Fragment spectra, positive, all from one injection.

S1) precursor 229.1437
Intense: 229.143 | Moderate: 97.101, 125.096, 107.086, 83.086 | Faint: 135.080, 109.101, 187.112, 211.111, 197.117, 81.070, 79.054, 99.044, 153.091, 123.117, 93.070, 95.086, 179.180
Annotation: Composition C12H21O4+; not identified further. (p = 1.00). It comes off at 9.1 min.
Peak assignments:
- 79.054: C6H7+
- 81.070: C6H9+
- 83.086: C6H11+
- 93.070: C7H9+
- 95.086: C7H11+
- 97.101: C7H13+
- 99.044: C5H7O2+
- 107.086: C8H11+
- 109.101: C8H13+
- 123.117: C9H15+
- 125.096: C8H13O+
- 135.080: C9H11O+ (C3H10O3 lost)
- 153.091: C9H13O2+ (C3H8O2 lost)
- 197.117: C11H17O3+ (CH4O lost)
- 229.143: C12H21O4+ (precursor)

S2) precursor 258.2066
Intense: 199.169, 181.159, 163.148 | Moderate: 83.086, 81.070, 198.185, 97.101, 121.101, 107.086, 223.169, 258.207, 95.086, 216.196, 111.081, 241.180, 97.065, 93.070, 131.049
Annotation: Composition C14H28NO3+; not identified further. (p = 1.00). It comes off at 9.1 min.
Peak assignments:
- 81.070: C6H9+
- 83.086: C6H11+
- 93.070: C7H9+
- 95.086: C7H11+
- 97.065: C6H9O+
- 97.101: C7H13+
- 107.086: C8H11+
- 111.081: C7H11O+
- 121.101: C9H13+
- 163.148: C12H19+ (C2H9NO3 lost)
- 181.159: C12H21O+ (C2H7NO2 lost)
- 198.185: C12H24NO+ (C2H4O2 lost)
- 199.169: C12H23O2+ (C2H5NO lost)
- 216.196: C12H26NO2+ (C2H2O lost)
- 223.169: C14H23O2+ (H2O + NH3 lost)
- 241.180: C14H25O3+ (NH3 lost)
- 258.207: C14H28NO3+ (precursor)

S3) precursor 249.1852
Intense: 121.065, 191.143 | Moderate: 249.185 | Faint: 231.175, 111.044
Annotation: Composition C16H25O2+; not identified further. (p = 1.00). It comes off at 8.9 min.
Peak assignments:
- 111.044: C6H7O2+
- 121.065: C8H9O+
- 191.143: C13H19O+ (C3H6O lost)
- 231.175: C16H23O+ (H2O lost)
- 249.185: C16H25O2+ (precursor)

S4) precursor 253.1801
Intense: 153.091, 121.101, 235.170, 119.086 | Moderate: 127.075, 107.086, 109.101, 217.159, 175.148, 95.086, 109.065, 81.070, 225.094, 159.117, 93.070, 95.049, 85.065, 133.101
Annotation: C15H25O3+; most likely C15H24O3 as [M+H]+. No structure assigned. (p = 0.91). It comes off at 9.2 min.
Peak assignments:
- 81.070: C6H9+
- 85.065: C5H9O+
- 93.070: C7H9+
- 95.049: C6H7O+
- 95.086: C7H11+
- 107.086: C8H11+
- 109.065: C7H9O+
- 109.101: C8H13+
- 119.086: C9H11+
- 121.101: C9H13+
- 127.075: C7H11O2+
- 133.101: C10H13+
- 153.091: C9H13O2+
- 159.117: C12H15+ (C3H10O3 lost)
- 175.148: C13H19+ (C2H6O3 lost)
- 217.159: C15H21O+ (2 H2O lost)
- 235.170: C15H23O2+ (H2O lost)

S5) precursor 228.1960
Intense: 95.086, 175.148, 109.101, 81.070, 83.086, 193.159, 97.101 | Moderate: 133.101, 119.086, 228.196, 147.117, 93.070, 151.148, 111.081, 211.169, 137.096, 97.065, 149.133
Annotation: Composition C13H26NO2+; not identified further. (p = 1.00). It comes off at 9.4 min.
Peak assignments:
- 81.070: C6H9+
- 83.086: C6H11+
- 93.070: C7H9+
- 95.086: C7H11+
- 97.065: C6H9O+
- 97.101: C7H13+
- 109.101: C8H13+
- 111.081: C7H11O+
- 119.086: C9H11+
- 133.101: C10H13+ (C3H13NO2 lost)
- 147.117: C11H15+ (C2H11NO2 lost)
- 149.133: C11H17+ (C2H9NO2 lost)
- 151.148: C11H19+ (C2H7NO2 lost)
- 175.148: C13H19+ (2 H2O + NH3 lost)
- 193.159: C13H21O+ (H2O + NH3 lost)
- 211.169: C13H23O2+ (NH3 lost)
- 228.196: C13H26NO2+ (precursor)

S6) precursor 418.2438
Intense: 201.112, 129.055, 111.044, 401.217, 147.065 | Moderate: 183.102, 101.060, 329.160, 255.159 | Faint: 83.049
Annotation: Composition C20H36NO8+; not identified further. (p = 1.00). It comes off at 9.6 min.
Peak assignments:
- 83.049: C5H7O+
- 101.060: C5H9O2+
- 111.044: C6H7O2+
- 129.055: C6H9O3+
- 147.065: C6H11O4+
- 183.102: C10H15O3+
- 201.112: C10H17O4+
- 255.159: C14H23O4+
- 329.160: C16H25O7+ (C4H11NO lost)
- 401.217: C20H33O8+ (NH3 lost)

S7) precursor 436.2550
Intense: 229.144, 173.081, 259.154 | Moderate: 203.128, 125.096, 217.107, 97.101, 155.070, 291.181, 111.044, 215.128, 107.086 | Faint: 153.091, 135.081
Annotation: C20H38NO9+; most likely C20H34O9 as [M+NH4]+. No structure assigned. (p = 1.00). It comes off at 9.1 min.
Peak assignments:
- 97.101: C7H13+
- 107.086: C8H11+
- 111.044: C6H7O2+
- 125.096: C8H13O+
- 135.081: C9H11O+
- 153.091: C9H13O2+
- 155.070: C8H11O3+
- 173.081: C8H13O4+
- 203.128: C10H19O4+
- 215.128: C11H19O4+
- 217.107: C10H17O5+
- 229.144: C12H21O4+
- 259.154: C13H23O5+
- 291.181: C14H27O6+

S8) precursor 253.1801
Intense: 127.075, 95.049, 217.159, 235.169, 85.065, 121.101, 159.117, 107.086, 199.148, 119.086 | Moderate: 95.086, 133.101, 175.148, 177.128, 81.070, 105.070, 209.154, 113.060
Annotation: Composition C15H25O3+; not identified further. (p = 1.00). It comes off at 9.0 min.
Peak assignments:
- 81.070: C6H9+
- 85.065: C5H9O+
- 95.049: C6H7O+
- 95.086: C7H11+
- 105.070: C8H9+
- 107.086: C8H11+
- 113.060: C6H9O2+
- 119.086: C9H11+
- 121.101: C9H13+
- 127.075: C7H11O2+
- 133.101: C10H13+
- 159.117: C12H15+ (C3H10O3 lost)
- 175.148: C13H19+ (C2H6O3 lost)
- 177.128: C12H17O+ (C3H8O2 lost)
- 199.148: C15H19+ (3 H2O lost)
- 209.154: C13H21O2+ (C2H4O lost)
- 217.159: C15H21O+ (2 H2O lost)
- 235.169: C15H23O2+ (H2O lost)

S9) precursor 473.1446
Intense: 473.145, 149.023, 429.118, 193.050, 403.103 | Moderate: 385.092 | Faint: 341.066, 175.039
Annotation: Composition C24H25O10+; not identified further. (p = 0.90). It comes off at 9.6 min.
Peak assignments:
- 149.023: C8H5O3+
- 175.039: C10H7O3+
- 193.050: C10H9O4+
- 341.066: C18H13O7+
- 385.092: C20H17O8+ (C4H8O2 lost)
- 403.103: C20H19O9+ (C4H6O lost)
- 429.118: C22H21O9+ (C2H4O lost)
- 473.145: C24H25O10+ (precursor)

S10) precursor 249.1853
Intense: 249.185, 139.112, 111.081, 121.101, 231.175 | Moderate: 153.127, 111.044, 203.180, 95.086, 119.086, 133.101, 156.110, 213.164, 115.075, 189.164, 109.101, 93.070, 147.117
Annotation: Composition C16H25O2+; not identified further. (p = 1.00). It comes off at 9.6 min.
Peak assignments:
- 93.070: C7H9+
- 95.086: C7H11+
- 109.101: C8H13+
- 111.044: C6H7O2+
- 111.081: C7H11O+
- 115.075: C6H11O2+
- 119.086: C9H11+
- 121.101: C9H13+
- 133.101: C10H13+
- 139.112: C9H15O+
- 147.117: C11H15+
- 153.127: C10H17O+ (C6H8O lost)
- 189.164: C14H21+ (C2H4O2 lost)
- 203.180: C15H23+ (CH2O2 lost)
- 213.164: C16H21+ (2 H2O lost)
- 231.175: C16H23O+ (H2O lost)
- 249.185: C16H25O2+ (precursor)

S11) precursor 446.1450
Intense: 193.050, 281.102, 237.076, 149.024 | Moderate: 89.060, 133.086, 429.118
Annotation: C22H24NO9+; most likely C22H20O9 as [M+NH4]+. No structure assigned. Class: Carboxylic acids and derivatives. (p = 0.99). It comes off at 9.3 min.
Possible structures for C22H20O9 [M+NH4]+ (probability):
- O=C1OCCOCCOC(=O)c2ccccc2C(=O)OCCOC(=O)c2ccccc21 (46%)
- O=C1OCCOCCOC(=O)c2ccc(cc2)C(=O)OCCOC(=O)c2ccc1cc2 (20%)
- none of these (34%)
Peak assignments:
- 89.060: C4H9O2+
- 133.086: C6H13O3+
- 149.024: C8H5O3+
- 193.050: C10H9O4+
- 237.076: C12H13O5+
- 281.102: C14H17O6+
- 429.118: C22H21O9+ (NH3 lost)

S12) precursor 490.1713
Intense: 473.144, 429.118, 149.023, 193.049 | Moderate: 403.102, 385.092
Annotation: C24H28NO10+; most likely C24H24O10 as [M+NH4]+. No structure assigned. Class: Carboxylic acids and derivatives. (p = 0.98). It comes off at 9.6 min.
Possible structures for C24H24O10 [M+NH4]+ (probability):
- O=C1OCCOCCOC(=O)c2ccc(cc2)C(=O)OCCOCCOC(=O)c2ccc1cc2 (22%)
- O=C1OCCOCCOC(=O)c2cccc(c2)C(=O)OCCOCCOC(=O)c2cccc1c2 (13%)
- O=C1OCCOCCOC(=O)c2ccccc2C(=O)OCCOCCOC(=O)c2ccccc21 (5%)
- none of these (60%)
Peak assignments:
- 149.023: C8H5O3+
- 193.049: C10H9O4+
- 385.092: C20H17O8+
- 403.102: C20H19O9+ (C4H9NO lost)
- 429.118: C22H21O9+ (C2H7NO lost)
- 473.144: C24H25O10+ (NH3 lost)

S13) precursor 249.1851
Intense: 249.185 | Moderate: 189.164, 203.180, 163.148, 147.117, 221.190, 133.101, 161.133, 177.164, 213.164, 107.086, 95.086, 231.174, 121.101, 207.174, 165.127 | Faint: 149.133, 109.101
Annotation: Composition C16H25O2+; not identified further. (p = 1.00). It comes off at 9.1 min.
Peak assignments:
- 95.086: C7H11+
- 107.086: C8H11+
- 109.101: C8H13+
- 121.101: C9H13+
- 133.101: C10H13+
- 147.117: C11H15+
- 149.133: C11H17+
- 161.133: C12H17+ (C4H8O2 lost)
- 163.148: C12H19+ (C4H6O2 lost)
- 165.127: C11H17O+ (C5H8O lost)
- 177.164: C13H21+ (C3H4O2 lost)
- 189.164: C14H21+ (C2H4O2 lost)
- 203.180: C15H23+ (CH2O2 lost)
- 207.174: C14H23O+ (C2H2O lost)
- 213.164: C16H21+ (2 H2O lost)
- 221.190: C15H25O+ (CO lost)
- 231.174: C16H23O+ (H2O lost)
- 249.185: C16H25O2+ (precursor)

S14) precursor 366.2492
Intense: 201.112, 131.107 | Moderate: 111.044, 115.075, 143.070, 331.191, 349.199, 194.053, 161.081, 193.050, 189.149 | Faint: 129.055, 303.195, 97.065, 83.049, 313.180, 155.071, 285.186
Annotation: C17H36NO7+; most likely C17H32O7 as [M+NH4]+. No structure assigned. (p = 0.95). It comes off at 9.1 min.
Peak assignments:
- 83.049: C5H7O+
- 97.065: C6H9O+
- 111.044: C6H7O2+
- 115.075: C6H11O2+
- 129.055: C6H9O3+
- 131.107: C7H15O2+
- 143.070: C7H11O3+
- 155.071: C8H11O3+
- 161.081: C7H13O4+
- 189.149: C10H21O3+
- 201.112: C10H17O4+

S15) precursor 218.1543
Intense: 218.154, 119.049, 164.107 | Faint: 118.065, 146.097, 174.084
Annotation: C14H20NO+; most likely C14H19NO as [M+H]+. No structure assigned. Class: Benzene and substituted derivatives. (p = 0.98). It comes off at 9.6 min.
Peak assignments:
- 118.065: C8H8N+
- 119.049: C8H7O+ (C6H13N lost)
- 146.097: C10H12N+ (C4H8O lost)
- 164.107: C10H14NO+ (C4H6 lost)
- 218.154: C14H20NO+ (precursor)

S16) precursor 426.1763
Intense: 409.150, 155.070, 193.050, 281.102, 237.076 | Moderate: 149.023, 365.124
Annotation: C20H28NO9+; most likely C20H24O9 as [M+NH4]+. No structure assigned. (p = 0.94). It comes off at 8.9 min.
Possible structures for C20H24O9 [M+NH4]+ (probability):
- O=C1CCCCC(=O)OCCOC(=O)c2cccc(c2)C(=O)OCCOCCO1 (10%)
- O=C1CCCCC(=O)OCCOC(=O)c2ccccc2C(=O)OCCOCCO1 (5%)
- none of these (85%)
Peak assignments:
- 149.023: C8H5O3+
- 155.070: C8H11O3+
- 193.050: C10H9O4+
- 237.076: C12H13O5+
- 281.102: C14H17O6+
- 365.124: C18H21O8+ (C2H7NO lost)
- 409.150: C20H25O9+ (NH3 lost)

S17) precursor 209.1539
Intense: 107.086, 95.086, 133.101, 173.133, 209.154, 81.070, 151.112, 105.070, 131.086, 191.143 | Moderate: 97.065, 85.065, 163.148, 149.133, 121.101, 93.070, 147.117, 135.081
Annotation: Composition C13H21O2+; not identified further. (p = 1.00). It comes off at 9.0 min.
Peak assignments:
- 81.070: C6H9+
- 85.065: C5H9O+
- 93.070: C7H9+
- 95.086: C7H11+
- 97.065: C6H9O+
- 105.070: C8H9+
- 107.086: C8H11+
- 121.101: C9H13+ (C4H8O2 lost)
- 131.086: C10H11+ (C3H10O2 lost)
- 133.101: C10H13+ (C3H8O2 lost)
- 135.081: C9H11O+ (C4H10O lost)
- 147.117: C11H15+ (C2H6O2 lost)
- 149.133: C11H17+ (C2H4O2 lost)
- 151.112: C10H15O+ (C3H6O lost)
- 163.148: C12H19+ (CH2O2 lost)
- 173.133: C13H17+ (2 H2O lost)
- 191.143: C13H19O+ (H2O lost)
- 209.154: C13H21O2+ (precursor)

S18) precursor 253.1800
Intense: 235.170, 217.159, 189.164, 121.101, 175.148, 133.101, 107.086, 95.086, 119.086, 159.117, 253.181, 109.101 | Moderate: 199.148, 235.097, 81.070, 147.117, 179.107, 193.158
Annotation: Composition C15H25O3+; not identified further. (p = 1.00). It comes off at 8.9 min.
Peak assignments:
- 81.070: C6H9+
- 95.086: C7H11+
- 107.086: C8H11+
- 109.101: C8H13+
- 119.086: C9H11+
- 121.101: C9H13+
- 133.101: C10H13+
- 147.117: C11H15+
- 159.117: C12H15+ (C3H10O3 lost)
- 175.148: C13H19+ (C2H6O3 lost)
- 179.107: C11H15O2+ (C4H10O lost)
- 189.164: C14H21+ (CH2O2 + H2O lost)
- 193.158: C13H21O+ (C2H4O2 lost)
- 199.148: C15H19+ (3 H2O lost)
- 217.159: C15H21O+ (2 H2O lost)
- 235.170: C15H23O2+ (H2O lost)
- 253.181: C15H25O3+ (precursor)

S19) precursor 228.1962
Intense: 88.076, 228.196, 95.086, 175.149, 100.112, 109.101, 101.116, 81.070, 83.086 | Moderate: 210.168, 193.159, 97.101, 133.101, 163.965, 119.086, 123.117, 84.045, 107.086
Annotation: Composition C13H26NO2+; not identified further. (p = 1.00). It comes off at 9.6 min.
Peak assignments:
- 81.070: C6H9+
- 83.086: C6H11+
- 84.045: C4H6NO+
- 88.076: C4H10NO+
- 95.086: C7H11+
- 97.101: C7H13+
- 100.112: C6H14N+
- 107.086: C8H11+
- 109.101: C8H13+
- 119.086: C9H11+
- 123.117: C9H15+
- 133.101: C10H13+ (C3H13NO2 lost)
- 175.149: C13H19+ (2 H2O + NH3 lost)
- 193.159: C13H21O+ (H2O + NH3 lost)
- 228.196: C13H26NO2+ (precursor)

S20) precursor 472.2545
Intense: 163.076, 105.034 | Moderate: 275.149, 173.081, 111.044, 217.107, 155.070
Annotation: C23H38NO9+; most likely C23H34O9 as [M+NH4]+. No structure assigned. (p = 0.97). It comes off at 9.3 min.
Peak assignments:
- 105.034: C7H5O+
- 111.044: C6H7O2+
- 155.070: C8H11O3+
- 163.076: C10H11O2+
- 173.081: C8H13O4+
- 217.107: C10H17O5+
- 275.149: C13H23O6+

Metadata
Source given for the study: environmental samples
Mass spectrometer: Q Exactive
Setting: coral reef
Material: reef water dissolved organic matter
Project: Moorea2021 Diel PearlJam Recharge
Accession: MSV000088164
